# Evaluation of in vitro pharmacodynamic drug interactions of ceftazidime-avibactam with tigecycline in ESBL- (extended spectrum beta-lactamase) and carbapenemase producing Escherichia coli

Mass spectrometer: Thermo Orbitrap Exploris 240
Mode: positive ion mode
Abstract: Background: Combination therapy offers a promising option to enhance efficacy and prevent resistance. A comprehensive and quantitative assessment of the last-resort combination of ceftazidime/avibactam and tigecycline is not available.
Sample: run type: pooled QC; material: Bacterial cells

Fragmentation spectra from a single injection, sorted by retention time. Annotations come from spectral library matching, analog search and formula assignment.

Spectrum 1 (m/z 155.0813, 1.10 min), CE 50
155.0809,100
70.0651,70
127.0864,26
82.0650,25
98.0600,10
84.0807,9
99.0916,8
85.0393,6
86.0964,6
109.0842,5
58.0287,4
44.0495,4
Composition C7H11N2O2+; not identified further. (p = 1.00).
Annotated peaks: 155.0809 C7H11N2O2+ precursor | 127.0864 C6H11N2O+ loss of CO | 99.0916 C5H11N2+ loss of C2O2 | 98.0600 C5H8NO+ loss of C2H3NO | 85.0393 C3H5N2O+ loss of C4H6O | 84.0807 C5H10N+ loss of C2HNO2 | 82.0650 C5H8N+ loss of C2H3NO2 | 70.0651 C4H8N+ loss of C3H3NO2 | 58.0287 C2H4NO+ loss of C5H7NO | 44.0495 C2H6N+

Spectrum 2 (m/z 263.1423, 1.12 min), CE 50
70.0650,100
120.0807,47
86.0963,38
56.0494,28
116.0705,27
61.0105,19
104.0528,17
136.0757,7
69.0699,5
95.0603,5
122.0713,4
Ion C11H23N2O3S+, likely [M+H]+ of C11H22N2O3S; structure open. (p = 0.98).
Chance of each structure for C11H22N2O3S [M+H]+: 42% methionylisoleucine, CCC(C)C(NC(=O)C(N)CCSC)C(=O)O | 58% something else
Annotated peaks: 136.0757 C8H10NO+ | 120.0807 C8H10N+ | 116.0705 C5H10NO2+ | 104.0528 C4H10NS+ | 95.0603 C5H7N2+ | 86.0963 C5H12N+ | 70.0650 C4H8N+ | 69.0699 C5H9+ | 61.0105 C2H5S+ | 56.0494 C3H6N+

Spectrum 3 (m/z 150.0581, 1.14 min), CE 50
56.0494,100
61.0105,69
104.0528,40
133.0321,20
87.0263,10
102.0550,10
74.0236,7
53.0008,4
Putatively Methionine (C5H11NO2S, [M+H]+): CSCCC(N)C(=O)O.
Annotated peaks: 133.0321 C5H9O2S+ loss of NH3 | 104.0528 C4H10NS+ loss of CH2O2 | 102.0550 C4H8NO2+ loss of CH4S | 87.0263 C4H7S+ loss of CH5NO2 | 74.0236 C2H4NO2+ loss of C3H8S | 61.0105 C2H5S+ loss of C3H7NO2 | 56.0494 C3H6N+ loss of C2H6O2S

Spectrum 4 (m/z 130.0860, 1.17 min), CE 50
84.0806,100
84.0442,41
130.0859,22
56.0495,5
Composition C6H12NO2+; not identified further. (p = 1.00).
Annotated peaks: 130.0859 C6H12NO2+ precursor | 84.0806 C5H10N+ loss of CH2O2 | 84.0442 C4H6NO+ loss of C2H6O | 56.0495 C3H6N+ loss of C3H6O2

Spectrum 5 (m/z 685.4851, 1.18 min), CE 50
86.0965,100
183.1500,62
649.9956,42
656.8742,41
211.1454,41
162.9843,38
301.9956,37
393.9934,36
Unknown.

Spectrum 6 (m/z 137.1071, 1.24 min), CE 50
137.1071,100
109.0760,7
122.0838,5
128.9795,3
Ion C8H13N2+, likely [M+H]+ of C8H12N2; structure open. (p = 0.95).
Chance of each structure for C8H12N2 [M+H]+: 41% 2-ethyl-3,5-dimethylpyrazine, CCc1ncc(C)nc1C | 23% 3-Ethyl-2,5-dimethylpyrazine, CCc1nc(C)cnc1C | 4% 2,3-Diethylpyrazine, CCc1nccnc1CC | 32% something else
Annotated peaks: 137.1071 C8H13N2+ precursor | 122.0838 C7H10N2+• | 109.0760 C6H9N2+ loss of C2H4

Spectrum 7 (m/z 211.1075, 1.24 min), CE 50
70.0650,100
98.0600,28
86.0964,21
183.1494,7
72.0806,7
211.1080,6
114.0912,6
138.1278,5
Ion C10H15N2O3+, likely [M+H]+ of C10H14N2O3; structure open. Class: Carboxylic acids and derivatives. (p = 0.97).
Chance of each structure for C10H14N2O3 [M+H]+: 35% Cyclic-Pro-hyp, O=C1C2CC(O)CN2C(=O)C2CCCN12 | 65% something else
Annotated peaks: 211.1080 C10H15N2O3+ precursor | 114.0912 C6H12NO+ loss of C4H3NO2 | 98.0600 C5H8NO+ | 86.0964 C5H12N+ | 72.0806 C4H10N+ | 70.0650 C4H8N+

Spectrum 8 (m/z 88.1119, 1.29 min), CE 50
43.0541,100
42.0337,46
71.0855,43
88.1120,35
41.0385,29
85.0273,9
Composition C5H14N+; not identified further. (p = 1.00).
Annotated peaks: 88.1120 C5H14N+ precursor | 71.0855 C5H11+ loss of NH3 | 43.0541 C3H7+ loss of C2H7N | 41.0385 C3H5+ loss of C2H9N

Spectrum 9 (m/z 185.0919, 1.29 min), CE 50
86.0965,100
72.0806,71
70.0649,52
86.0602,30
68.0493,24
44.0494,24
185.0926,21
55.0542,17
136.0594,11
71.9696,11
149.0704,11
Composition C8H13N2O3+; not identified further. (p = 1.00).
Annotated peaks: 185.0926 C8H13N2O3+ precursor | 149.0704 C8H9N2O+ loss of 2 H2O | 86.0965 C5H12N+ loss of C3HNO3 | 86.0602 C4H8NO+ loss of C4H5NO2 | 72.0806 C4H10N+ | 70.0649 C4H8N+ | 68.0493 C4H6N+ | 55.0542 C4H7+ | 44.0494 C2H6N+

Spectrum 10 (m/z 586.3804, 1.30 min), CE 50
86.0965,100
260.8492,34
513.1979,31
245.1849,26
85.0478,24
No confident match or formula.

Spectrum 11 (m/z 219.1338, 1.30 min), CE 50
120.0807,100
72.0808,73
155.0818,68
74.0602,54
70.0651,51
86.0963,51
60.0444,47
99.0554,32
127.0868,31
Ion C9H19N2O4+, likely [M+H]+ of C9H18N2O4; structure open. (p = 0.99).
Annotated peaks: 155.0818 C7H11N2O2+ loss of C2H8O2 | 127.0868 C6H11N2O+ loss of C3H8O3 | 120.0807 C8H10N+ loss of CH9NO4 | 99.0554 C4H7N2O+ | 86.0963 C5H12N+ | 74.0602 C3H8NO+ | 72.0808 C4H10N+ | 70.0651 C4H8N+ | 60.0444 C2H6NO+

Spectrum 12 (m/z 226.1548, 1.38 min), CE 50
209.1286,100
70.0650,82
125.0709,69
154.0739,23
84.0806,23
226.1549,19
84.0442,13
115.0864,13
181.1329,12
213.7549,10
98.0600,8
Ion C11H20N3O2+, likely [M+H]+ of C11H19N3O2; structure open. (p = 0.82).
Chance of each structure for C11H19N3O2 [M+H]+: 30% NCCCCC1NC(=O)C2CCCN2C1=O | 70% something else
Annotated peaks: 226.1549 C11H20N3O2+ precursor | 209.1286 C11H17N2O2+ loss of NH3 | 181.1329 C10H17N2O+ loss of CH3NO | 154.0739 C7H10N2O2+• | 125.0709 C6H9N2O+ | 115.0864 C5H11N2O+ | 98.0600 C5H8NO+ | 84.0806 C5H10N+ | 84.0442 C4H6NO+ | 70.0650 C4H8N+

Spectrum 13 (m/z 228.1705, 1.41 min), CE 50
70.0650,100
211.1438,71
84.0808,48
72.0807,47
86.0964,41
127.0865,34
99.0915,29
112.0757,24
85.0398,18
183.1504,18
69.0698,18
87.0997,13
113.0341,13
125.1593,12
Composition C11H22N3O2+; not identified further. (p = 0.99).
Chance of each structure for C11H21N3O2 [M+H]+: 7% CC(C)CC1NC(=O)C(CCCN)NC1=O (in silico) | 4% 3-(4-aminobutyl)-6-propan-2-ylpiperazine-2,5-dione, CC(C)C1NC(=O)C(CCCCN)NC1=O (in silico) | 89% something else
Annotated peaks: 211.1438 C11H19N2O2+ loss of NH3 | 127.0865 C6H11N2O+ | 113.0341 C4H5N2O2+ | 112.0757 C6H10NO+ | 99.0915 C5H11N2+ | 86.0964 C5H12N+ | 85.0398 C3H5N2O+ | 84.0808 C5H10N+ | 72.0807 C4H10N+ | 70.0650 C4H8N+ | 69.0698 C5H9+

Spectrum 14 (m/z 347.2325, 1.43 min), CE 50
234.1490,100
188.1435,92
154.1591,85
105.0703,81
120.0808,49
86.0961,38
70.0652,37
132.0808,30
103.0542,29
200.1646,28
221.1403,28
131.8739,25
Composition C20H31N2O3+; not identified further. Class: Carboxylic acids and derivatives. (p = 0.96).
Annotated peaks: 234.1490 C14H20NO2+ | 200.1646 C11H22NO2+ | 188.1435 C13H18N+ | 154.1591 C10H20N+ | 132.0808 C9H10N+ | 120.0808 C8H10N+ | 105.0703 C8H9+ | 103.0542 C8H7+ | 86.0961 C5H12N+ | 70.0652 C4H8N+

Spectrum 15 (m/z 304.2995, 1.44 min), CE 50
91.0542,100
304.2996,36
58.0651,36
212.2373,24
[M]+ of C21H38N: Benzododecinium, CCCCCCCCCCCC[N+](C)(C)Cc1ccccc1, or an isomer much like it. (p = 0.97).
Chance of each structure for C21H38N [M]+: 97% Benzododecinium, CCCCCCCCCCCC[N+](C)(C)Cc1ccccc1 | 3% something else
Annotated peaks: 304.2996 C21H38N+ precursor | 212.2373 C14H30N+ loss of C7H8 | 91.0542 C7H7+ | 58.0651 C3H8N+

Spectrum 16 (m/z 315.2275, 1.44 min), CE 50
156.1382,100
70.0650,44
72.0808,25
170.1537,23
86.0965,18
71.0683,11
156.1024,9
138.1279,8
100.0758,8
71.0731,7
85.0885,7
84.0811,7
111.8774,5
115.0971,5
Ion C16H31N2O4+, likely [M+H]+ of C16H30N2O4; structure open. (p = 0.95).
Annotated peaks: 170.1537 C10H20NO+ | 156.1382 C9H18NO+ | 156.1024 C8H14NO2+ | 138.1279 C9H16N+ | 100.0758 C5H10NO+ | 86.0965 C5H12N+ | 84.0811 C5H10N+ | 72.0808 C4H10N+ | 70.0650 C4H8N+

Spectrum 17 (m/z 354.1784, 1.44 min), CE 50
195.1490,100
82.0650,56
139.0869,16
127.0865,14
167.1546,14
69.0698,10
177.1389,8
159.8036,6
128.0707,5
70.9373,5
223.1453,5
Ion C15H29KN3O4+, likely [M+K]+ of C15H29N3O4; structure open. Another ion of the same compound would help confirm this. (p = 0.92).
Annotated peaks: 223.1453 C12H24KO+ | 195.1490 C11H19N2O+ | 177.1389 C11H17N2+ | 167.1546 C10H19N2+ | 139.0869 C7H11N2O+ | 128.0707 C6H10NO2+ | 127.0865 C6H11N2O+ | 82.0650 C5H8N+ | 69.0698 C5H9+

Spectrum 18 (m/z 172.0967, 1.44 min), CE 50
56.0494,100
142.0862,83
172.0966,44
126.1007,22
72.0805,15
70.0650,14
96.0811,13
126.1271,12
Composition C8H14NO3+; not identified further. (p = 1.00).
Annotated peaks: 172.0966 C8H14NO3+ precursor | 142.0862 C7H12NO2+ loss of CH2O | 96.0811 C6H10N+ loss of C2H4O3 | 72.0805 C4H10N+ | 70.0650 C4H8N+ | 56.0494 C3H6N+

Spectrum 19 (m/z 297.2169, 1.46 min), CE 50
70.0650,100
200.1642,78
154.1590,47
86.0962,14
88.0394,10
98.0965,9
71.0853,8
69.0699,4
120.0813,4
Composition C16H29N2O3+; not identified further. (p = 0.97).
Annotated peaks: 200.1642 C11H22NO2+ loss of C5H7NO | 154.1590 C10H20N+ | 120.0813 C8H10N+ | 98.0965 C6H12N+ | 88.0394 C3H6NO2+ | 86.0962 C5H12N+ | 71.0853 C5H11+ | 70.0650 C4H8N+ | 69.0699 C5H9+

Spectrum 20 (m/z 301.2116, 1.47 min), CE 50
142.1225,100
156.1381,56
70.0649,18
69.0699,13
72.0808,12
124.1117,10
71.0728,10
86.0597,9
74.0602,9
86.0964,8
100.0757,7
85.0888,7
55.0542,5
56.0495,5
Ion C15H29N2O4+, likely [M+H]+ of C15H28N2O4; structure open. (p = 0.98).
Annotated peaks: 156.1381 C9H18NO+ | 142.1225 C8H16NO+ | 124.1117 C8H14N+ | 100.0757 C5H10NO+ | 86.0964 C5H12N+ | 86.0597 C4H8NO+ | 74.0602 C3H8NO+ | 72.0808 C4H10N+ | 70.0649 C4H8N+ | 69.0699 C5H9+ | 56.0495 C3H6N+ | 55.0542 C4H7+

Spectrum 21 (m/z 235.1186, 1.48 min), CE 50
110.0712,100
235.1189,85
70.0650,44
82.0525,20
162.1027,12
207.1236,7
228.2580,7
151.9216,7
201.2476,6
Neutral formula C11H14N4O2 ([M+H]+); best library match Cyclo(his-pro), SMILES O=C1NC(Cc2cnc[nH]2)C(=O)N2CCCC12.
Annotated peaks: 235.1189 C11H15N4O2+ precursor | 207.1236 C10H15N4O+ loss of CO | 162.1027 C9H12N3+ loss of C2H3NO2 | 110.0712 C5H8N3+ | 70.0650 C4H8N+

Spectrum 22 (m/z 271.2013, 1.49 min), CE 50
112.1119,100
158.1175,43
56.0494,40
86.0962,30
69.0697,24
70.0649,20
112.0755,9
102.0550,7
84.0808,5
Ion C14H27N2O3+, likely [M+H]+ of C14H26N2O3; structure open. Class: Carboxylic acids and derivatives. (p = 0.84).
Annotated peaks: 158.1175 C8H16NO2+ | 112.1119 C7H14N+ | 112.0755 C6H10NO+ | 102.0550 C4H8NO2+ | 86.0962 C5H12N+ | 84.0808 C5H10N+ | 70.0649 C4H8N+ | 69.0697 C5H9+ | 56.0494 C3H6N+

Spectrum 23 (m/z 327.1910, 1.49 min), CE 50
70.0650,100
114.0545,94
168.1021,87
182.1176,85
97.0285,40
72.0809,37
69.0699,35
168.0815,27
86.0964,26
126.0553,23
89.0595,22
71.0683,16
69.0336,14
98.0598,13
Tentative composition C16H27N2O5+. (p = 0.65).
Annotated peaks: 182.1176 C10H16NO2+ | 168.1021 C9H14NO2+ | 168.0815 C12H10N+ | 126.0553 C6H8NO2+ | 114.0545 C5H8NO2+ | 98.0598 C5H8NO+ | 97.0285 C5H5O2+ | 89.0595 C4H9O2+ | 86.0964 C5H12N+ | 72.0809 C4H10N+ | 70.0650 C4H8N+ | 69.0699 C5H9+ | 69.0336 C4H5O+

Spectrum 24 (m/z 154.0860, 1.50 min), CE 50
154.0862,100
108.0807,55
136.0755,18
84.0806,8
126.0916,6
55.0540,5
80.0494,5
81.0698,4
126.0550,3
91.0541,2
Composition C8H12NO2+; not identified further. (p = 1.00).
Chance of each structure for C8H11NO2 [M+H]+: 12% 3-pyrrolidin-1-yl-2H-furan-5-one, O=C1C=C(N2CCCC2)CO1 | 88% something else
Annotated peaks: 154.0862 C8H12NO2+ precursor | 136.0755 C8H10NO+ loss of H2O | 126.0916 C7H12NO+ loss of CO | 126.0550 C6H8NO2+ loss of C2H4 | 108.0807 C7H10N+ loss of CH2O2 | 91.0541 C7H7+ loss of CH5NO2 | 84.0806 C5H10N+ loss of C3H2O2 | 81.0698 C6H9+ loss of C2H3NO2 | 80.0494 C5H6N+ loss of C3H6O2 | 55.0540 C4H7+ loss of C4H5NO2

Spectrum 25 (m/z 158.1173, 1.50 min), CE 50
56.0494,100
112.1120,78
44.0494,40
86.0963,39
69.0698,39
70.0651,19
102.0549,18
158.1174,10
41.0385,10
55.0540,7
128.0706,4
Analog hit: Azepane-2-carboxylic acid | O=C(O)C1CCCCCN1 | [M+H]+ | delta +14.0157 | +CH2. So [M+H]+ of C8H15NO2. Likely change: one more CH2 (methylated form or homolog). The scaffold is a hypothesis. Co-elutes with 22, which gives this ion as a fragment: possibly formed in the source.
Annotated peaks: 158.1174 C8H16NO2+ precursor | 112.1120 C7H14N+ loss of CH2O2 | 70.0651 C4H8N+ loss of C4H8O2 | 69.0698 C5H9+ loss of C3H7NO2 | 56.0494 C3H6N+ | 55.0540 C4H7+ | 44.0494 C2H6N+ | 41.0385 C3H5+

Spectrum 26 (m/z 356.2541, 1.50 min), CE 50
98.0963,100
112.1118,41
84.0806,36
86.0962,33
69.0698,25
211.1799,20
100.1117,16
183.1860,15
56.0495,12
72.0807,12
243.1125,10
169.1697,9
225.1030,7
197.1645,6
Ion C18H34N3O4+, likely [M+H]+ of C18H33N3O4; structure open. (p = 0.87).
Annotated peaks: 211.1799 C12H23N2O+ | 197.1645 C11H21N2O+ | 183.1860 C11H23N2+ | 169.1697 C10H21N2+ | 112.1118 C7H14N+ | 100.1117 C6H14N+ | 98.0963 C6H12N+ | 86.0962 C5H12N+ | 84.0806 C5H10N+ | 72.0807 C4H10N+ | 69.0698 C5H9+ | 56.0495 C3H6N+

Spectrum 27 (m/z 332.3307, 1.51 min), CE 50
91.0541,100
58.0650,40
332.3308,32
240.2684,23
Composition C23H42N+; not identified further. (p = 1.00).
Annotated peaks: 332.3308 C23H42N+ precursor | 240.2684 C16H34N+ loss of C7H8 | 91.0541 C7H7+ | 58.0650 C3H8N+

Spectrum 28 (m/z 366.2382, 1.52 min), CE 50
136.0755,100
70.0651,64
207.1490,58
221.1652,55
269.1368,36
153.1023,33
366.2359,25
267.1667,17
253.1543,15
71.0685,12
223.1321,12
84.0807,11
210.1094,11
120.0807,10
Composition C19H32N3O4+; not identified further. Another ion of the same compound would help confirm this. (p = 0.93).
Annotated peaks: 366.2359 C19H32N3O4+ precursor | 269.1368 C12H19N3O4+• | 253.1543 C13H21N2O3+ | 223.1321 C13H19O3+ | 221.1652 C13H21N2O+ | 207.1490 C12H19N2O+ | 153.1023 C8H13N2O+ | 136.0755 C8H10NO+ | 120.0807 C8H10N+ | 84.0807 C5H10N+ | 70.0651 C4H8N+

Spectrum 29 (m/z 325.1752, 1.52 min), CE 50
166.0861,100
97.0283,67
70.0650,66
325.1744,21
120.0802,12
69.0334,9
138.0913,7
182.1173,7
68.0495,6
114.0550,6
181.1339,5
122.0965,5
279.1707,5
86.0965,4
Composition C16H25N2O5+; not identified further. (p = 0.95).
Annotated peaks: 325.1744 C16H25N2O5+ precursor | 279.1707 C15H23N2O3+ loss of CH2O2 | 182.1173 C10H16NO2+ | 181.1339 C10H17N2O+ | 166.0861 C9H12NO2+ | 138.0913 C8H12NO+ | 122.0965 C8H12N+ | 120.0802 C8H10N+ | 114.0550 C5H8NO2+ | 97.0283 C5H5O2+ | 86.0965 C5H12N+ | 70.0650 C4H8N+ | 69.0334 C4H5O+ | 68.0495 C4H6N+

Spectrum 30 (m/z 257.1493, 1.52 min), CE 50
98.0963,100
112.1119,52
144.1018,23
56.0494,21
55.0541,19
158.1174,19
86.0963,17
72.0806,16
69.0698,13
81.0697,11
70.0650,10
Composition C12H21N2O4+; not identified further. (p = 0.97).
Annotated peaks: 158.1174 C8H16NO2+ loss of C4H5NO2 | 144.1018 C7H14NO2+ | 112.1119 C7H14N+ | 98.0963 C6H12N+ | 86.0963 C5H12N+ | 81.0697 C6H9+ | 72.0806 C4H10N+ | 70.0650 C4H8N+ | 69.0698 C5H9+ | 56.0494 C3H6N+ | 55.0541 C4H7+

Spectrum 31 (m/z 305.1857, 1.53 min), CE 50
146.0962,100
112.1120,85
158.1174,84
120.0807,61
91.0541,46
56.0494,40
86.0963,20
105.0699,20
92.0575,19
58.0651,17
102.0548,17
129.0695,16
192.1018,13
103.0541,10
Tentative composition C17H25N2O3+. (p = 0.78).
Chance of each structure: 22% Ethylaminobenzylmethylcarbonyl group, CCCCC(C(=O)O)N1CCNC(Cc2ccccc2)C1=O as [M+H]+ | 4% CC(C)CC(NCCNC(Cc1ccccc1)C(=O)O)C(=O)O as [M+H-H2O]+ (in silico) | 74% something else
Annotated peaks: 192.1018 C11H14NO2+ | 158.1174 C8H16NO2+ | 146.0962 C10H12N+ | 129.0695 C10H9+ | 120.0807 C8H10N+ | 112.1120 C7H14N+ | 105.0699 C8H9+ | 103.0541 C8H7+ | 102.0548 C4H8NO2+ | 91.0541 C7H7+ | 86.0963 C5H12N+ | 58.0651 C3H8N+ | 56.0494 C3H6N+

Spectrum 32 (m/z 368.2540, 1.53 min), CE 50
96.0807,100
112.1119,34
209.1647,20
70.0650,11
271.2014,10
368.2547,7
Ion C19H34N3O4+, likely [M+H]+ of C19H33N3O4; structure open. (p = 0.92).
Annotated peaks: 368.2547 C19H34N3O4+ precursor | 271.2014 C14H27N2O3+ loss of C5H7NO | 209.1647 C12H21N2O+ | 112.1119 C7H14N+ | 96.0807 C6H10N+ | 70.0650 C4H8N+

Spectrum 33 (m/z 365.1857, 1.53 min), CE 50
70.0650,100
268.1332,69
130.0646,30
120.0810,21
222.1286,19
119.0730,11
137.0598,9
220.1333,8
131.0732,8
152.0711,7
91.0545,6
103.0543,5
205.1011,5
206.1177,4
Ion C22H25N2O3+, likely [M+H]+ of C22H24N2O3; structure open. (p = 0.76).
Annotated peaks: 268.1332 C17H18NO2+ loss of C5H7NO | 220.1333 C13H18NO2+ | 206.1177 C12H16NO2+ | 205.1011 C16H13+ | 152.0711 C8H10NO2+ | 137.0598 C8H9O2+ | 130.0646 C9H8N+ | 120.0810 C8H10N+ | 119.0730 C8H9N+• | 103.0543 C8H7+ | 91.0545 C7H7+ | 70.0650 C4H8N+
